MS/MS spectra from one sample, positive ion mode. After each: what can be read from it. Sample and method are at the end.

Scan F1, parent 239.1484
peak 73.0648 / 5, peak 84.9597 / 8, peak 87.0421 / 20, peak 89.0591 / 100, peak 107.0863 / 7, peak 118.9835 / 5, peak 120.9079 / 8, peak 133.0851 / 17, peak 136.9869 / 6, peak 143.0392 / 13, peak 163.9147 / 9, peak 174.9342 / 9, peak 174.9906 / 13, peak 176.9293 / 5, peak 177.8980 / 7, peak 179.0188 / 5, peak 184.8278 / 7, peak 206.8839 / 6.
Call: Ion C10H23O6+, likely [M+H]+ of C10H22O6; structure open. Retention time: 5.6 min.
Ranked candidates for C10H22O6 [M+H]+: pentaethylene glycol, OCCOCCOCCOCCOCCO (45%); something else (55%)

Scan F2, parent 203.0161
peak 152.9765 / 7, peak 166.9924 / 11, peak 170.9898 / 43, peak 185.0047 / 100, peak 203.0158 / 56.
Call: Ion C5H8NaO7+, likely [M+Na]+ of C5H8O7; structure open. Retention time: 6.0 min.
Ranked candidates for C5H8O7 [M+Na]+: COC(O)(C(=O)O)C(O)C(=O)O (in silico) (13%); COC(=O)C(O)C(O)(O)C(=O)O (in silico) (6%); something else (81%)

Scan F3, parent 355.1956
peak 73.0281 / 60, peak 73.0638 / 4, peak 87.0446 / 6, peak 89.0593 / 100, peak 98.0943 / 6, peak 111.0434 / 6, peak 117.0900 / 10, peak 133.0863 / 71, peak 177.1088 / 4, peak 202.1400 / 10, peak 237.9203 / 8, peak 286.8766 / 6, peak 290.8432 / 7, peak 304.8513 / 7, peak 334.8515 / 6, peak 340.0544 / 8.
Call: Ion C15H31O9+, likely [M+H]+ of C15H30O9; structure open. Likely class: Carboxylic acids and derivatives. Retention time: 7.8 min.
Ranked candidates for C15H30O9 [M+H]+: O=COCCOCCOCCOCCOCCOCCOCCO (in silico) (22%); something else (78%)

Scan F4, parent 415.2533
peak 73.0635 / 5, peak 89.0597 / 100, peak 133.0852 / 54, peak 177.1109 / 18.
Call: Best structure, with high confidence: Nonaethylene glycol, OCCOCCOCCOCCOCCOCCOCCOCCOCCO (C18H38O10, [M+H]+). Retention time: 8.0 min.
Ranked candidates for C18H38O10 [M+H]+: Nonaethylene glycol, OCCOCCOCCOCCOCCOCCOCCOCCOCCO (90%); something else (10%)

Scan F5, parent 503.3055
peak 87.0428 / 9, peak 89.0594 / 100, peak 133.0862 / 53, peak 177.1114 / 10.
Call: Putatively undecaethylene glycol (C22H46O12, [M+H]+): OCCOCCOCCOCCOCCOCCOCCOCCOCCOCCOCCO. Compound class: Organic oxygen compounds / Organooxygen compounds. Retention time: 8.7 min.

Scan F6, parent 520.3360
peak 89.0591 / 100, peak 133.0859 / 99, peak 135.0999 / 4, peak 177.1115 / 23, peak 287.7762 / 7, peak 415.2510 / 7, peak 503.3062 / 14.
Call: Tentative: undecaethylene glycol (C22H46O12, [M+NH4]+), OCCOCCOCCOCCOCCOCCOCCOCCOCCOCCOCCO, or a close isomer. Retention time: 8.7 min.

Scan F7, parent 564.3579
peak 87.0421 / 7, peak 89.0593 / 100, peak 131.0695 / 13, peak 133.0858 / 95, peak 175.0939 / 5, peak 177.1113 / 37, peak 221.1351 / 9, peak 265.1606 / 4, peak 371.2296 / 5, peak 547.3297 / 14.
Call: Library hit: dodecaethylene glycol; C24H50O13; [M+NH4]+; OCCOCCOCCOCCOCCOCCOCCOCCOCCOCCOCCOCCO. Retention time: 9.1 min.

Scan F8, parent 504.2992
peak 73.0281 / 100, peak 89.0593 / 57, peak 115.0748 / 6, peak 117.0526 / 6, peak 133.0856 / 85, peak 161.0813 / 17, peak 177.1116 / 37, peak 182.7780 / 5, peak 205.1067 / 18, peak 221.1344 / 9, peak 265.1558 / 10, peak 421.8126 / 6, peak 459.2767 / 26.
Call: Ion C21H46NO12+, likely [M+NH4]+ of C21H42O12; structure open. Likely class: Carboxylic acids and derivatives. Retention time: 9.1 min.

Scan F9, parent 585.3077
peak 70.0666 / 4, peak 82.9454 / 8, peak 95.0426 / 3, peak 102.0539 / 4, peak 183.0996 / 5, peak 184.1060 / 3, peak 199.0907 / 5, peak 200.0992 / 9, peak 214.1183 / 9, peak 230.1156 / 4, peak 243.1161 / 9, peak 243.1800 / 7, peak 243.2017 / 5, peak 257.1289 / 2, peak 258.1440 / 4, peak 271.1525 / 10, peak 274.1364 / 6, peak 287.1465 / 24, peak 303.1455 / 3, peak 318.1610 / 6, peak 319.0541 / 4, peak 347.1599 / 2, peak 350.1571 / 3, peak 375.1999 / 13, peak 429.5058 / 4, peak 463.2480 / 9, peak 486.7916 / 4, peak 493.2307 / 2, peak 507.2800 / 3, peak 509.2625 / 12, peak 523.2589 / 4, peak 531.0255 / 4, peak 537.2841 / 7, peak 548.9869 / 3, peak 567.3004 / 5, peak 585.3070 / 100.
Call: Level 4: C29H38F2N8O3 | [M+H]+. Retention time: 9.3 min.

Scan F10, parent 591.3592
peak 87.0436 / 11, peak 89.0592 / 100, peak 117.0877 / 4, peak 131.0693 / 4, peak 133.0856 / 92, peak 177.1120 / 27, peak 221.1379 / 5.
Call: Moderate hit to HO-PEG13-OH, OCCOCCOCCOCCOCCOCCOCCOCCOCCOCCOCCOCCOCCO; C26H54O14 as [M+H]+. The formula is firmer than the structure. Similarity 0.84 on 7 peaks. Retention time: 9.4 min.

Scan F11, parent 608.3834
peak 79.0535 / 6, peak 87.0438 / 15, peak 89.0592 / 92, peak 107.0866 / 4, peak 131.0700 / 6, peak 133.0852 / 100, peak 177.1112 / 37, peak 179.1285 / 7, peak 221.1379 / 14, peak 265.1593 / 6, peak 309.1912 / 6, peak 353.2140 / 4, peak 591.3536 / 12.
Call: [M+NH4]+ of C26H54O14. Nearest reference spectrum HO-PEG13-OH, OCCOCCOCCOCCOCCOCCOCCOCCOCCOCCOCCOCCOCCO; the fit is partial, so an isomer is as likely. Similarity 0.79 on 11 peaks. Retention time: 9.4 min.

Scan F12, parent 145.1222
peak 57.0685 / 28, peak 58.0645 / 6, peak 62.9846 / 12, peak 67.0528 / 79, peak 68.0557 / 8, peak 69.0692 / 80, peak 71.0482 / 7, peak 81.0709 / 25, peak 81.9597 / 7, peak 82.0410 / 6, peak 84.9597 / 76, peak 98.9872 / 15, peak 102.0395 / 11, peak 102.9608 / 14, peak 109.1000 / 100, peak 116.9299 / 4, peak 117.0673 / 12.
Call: Ion C8H17O2+, likely [M+H]+ of C8H16O2; structure open. Retention time: 9.5 min.

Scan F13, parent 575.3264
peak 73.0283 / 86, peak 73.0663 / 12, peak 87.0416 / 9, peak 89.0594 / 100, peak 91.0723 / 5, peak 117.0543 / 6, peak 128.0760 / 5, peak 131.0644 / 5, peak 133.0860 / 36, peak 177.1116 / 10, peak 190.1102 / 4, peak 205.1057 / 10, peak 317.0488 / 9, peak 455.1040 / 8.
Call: Ion C25H51O14+, likely [M+H]+ of C25H50O14; structure open. Likely class: Carboxylic acids and derivatives. Retention time: 9.7 min.
Ranked candidates for C25H50O14 [M+H]+: O=COCCOCCOCCOCCOCCOCCOCCOCCOCCOCCOCCOCCO (in silico) (16%); O=C(O)CCOCCOCCOCCOCCOCCOCCOCCOCCOCCOCCOCCO (6%); COC(=O)COCCOCCOCCOCCOCCOCCOCCOCCOCCOCCOCCO (4%); something else (74%)

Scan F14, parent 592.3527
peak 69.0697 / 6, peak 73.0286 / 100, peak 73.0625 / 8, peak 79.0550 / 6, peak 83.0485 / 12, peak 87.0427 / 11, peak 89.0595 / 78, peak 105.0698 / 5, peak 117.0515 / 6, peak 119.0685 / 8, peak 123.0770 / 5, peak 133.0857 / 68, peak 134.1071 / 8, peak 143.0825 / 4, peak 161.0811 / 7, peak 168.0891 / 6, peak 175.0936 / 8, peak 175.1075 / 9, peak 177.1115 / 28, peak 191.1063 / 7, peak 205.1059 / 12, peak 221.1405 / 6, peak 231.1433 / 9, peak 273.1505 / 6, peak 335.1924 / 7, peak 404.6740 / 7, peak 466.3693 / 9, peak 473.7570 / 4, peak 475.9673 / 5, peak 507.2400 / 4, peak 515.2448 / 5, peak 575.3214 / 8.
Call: Ion C25H54NO14+, likely [M+NH4]+ of C25H50O14; structure open. Likely class: Carboxylic acids and derivatives. Retention time: 9.7 min.
Ranked candidates for C25H50O14 [M+NH4]+: O=COCCOCCOCCOCCOCCOCCOCCOCCOCCOCCOCCOCCO (in silico) (19%); COC(=O)COCCOCCOCCOCCOCCOCCOCCOCCOCCOCCOCCO (5%); O=C(O)CCOCCOCCOCCOCCOCCOCCOCCOCCOCCOCCOCCO (4%); something else (72%)

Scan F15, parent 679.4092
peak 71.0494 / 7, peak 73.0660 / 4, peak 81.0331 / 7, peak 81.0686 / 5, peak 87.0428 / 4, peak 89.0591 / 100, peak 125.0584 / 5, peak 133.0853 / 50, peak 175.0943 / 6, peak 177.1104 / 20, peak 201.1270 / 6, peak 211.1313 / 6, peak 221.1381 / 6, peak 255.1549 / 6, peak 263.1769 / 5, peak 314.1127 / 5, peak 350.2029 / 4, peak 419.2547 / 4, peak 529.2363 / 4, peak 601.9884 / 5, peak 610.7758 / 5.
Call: Best structure, with high confidence: HO-PEG15-OH, OCCOCCOCCOCCOCCOCCOCCOCCOCCOCCOCCOCCOCCOCCOCCO (C30H62O16, [M+H]+). Retention time: 9.9 min.
Ranked candidates for C30H62O16 [M+H]+: HO-PEG15-OH, OCCOCCOCCOCCOCCOCCOCCOCCOCCOCCOCCOCCOCCOCCOCCO (92%); something else (8%)

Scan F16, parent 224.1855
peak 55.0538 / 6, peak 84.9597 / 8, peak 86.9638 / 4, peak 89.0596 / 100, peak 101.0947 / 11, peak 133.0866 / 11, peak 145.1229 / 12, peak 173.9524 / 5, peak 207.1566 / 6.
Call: Best structure, with high confidence: Triethylene glycol monobutyl ether, CCCCOCCOCCOCCO (C10H22O4, [M+NH4]+). Likely class: Organooxygen compounds. Retention time: 10.5 min.
Ranked candidates for C10H22O4 [M+NH4]+: Triethylene glycol monobutyl ether, CCCCOCCOCCOCCO (95%); something else (5%)

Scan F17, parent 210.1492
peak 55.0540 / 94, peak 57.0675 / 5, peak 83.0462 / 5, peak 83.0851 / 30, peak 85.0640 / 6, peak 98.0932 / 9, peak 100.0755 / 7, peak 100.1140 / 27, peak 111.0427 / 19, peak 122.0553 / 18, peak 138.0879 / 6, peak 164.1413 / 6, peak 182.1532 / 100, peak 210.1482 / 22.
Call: The ion is C12H20NO2+. Retention time: 11.1 min.

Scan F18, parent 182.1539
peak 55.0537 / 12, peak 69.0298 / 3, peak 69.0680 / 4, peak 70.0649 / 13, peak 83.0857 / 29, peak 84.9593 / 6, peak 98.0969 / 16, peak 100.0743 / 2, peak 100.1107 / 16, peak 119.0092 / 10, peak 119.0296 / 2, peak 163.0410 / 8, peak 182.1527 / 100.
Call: Ion C11H20NO+, likely [M+H]+ of C11H19NO; structure open. Retention time: 11.2 min.

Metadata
Instrument: 6545 Q-TOF LC/MS
Run type: pooled QC
Project: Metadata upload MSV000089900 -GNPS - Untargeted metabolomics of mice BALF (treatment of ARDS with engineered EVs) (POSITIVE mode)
Keywords: BALF, Mouse, ARDS, Extracellular vesicles
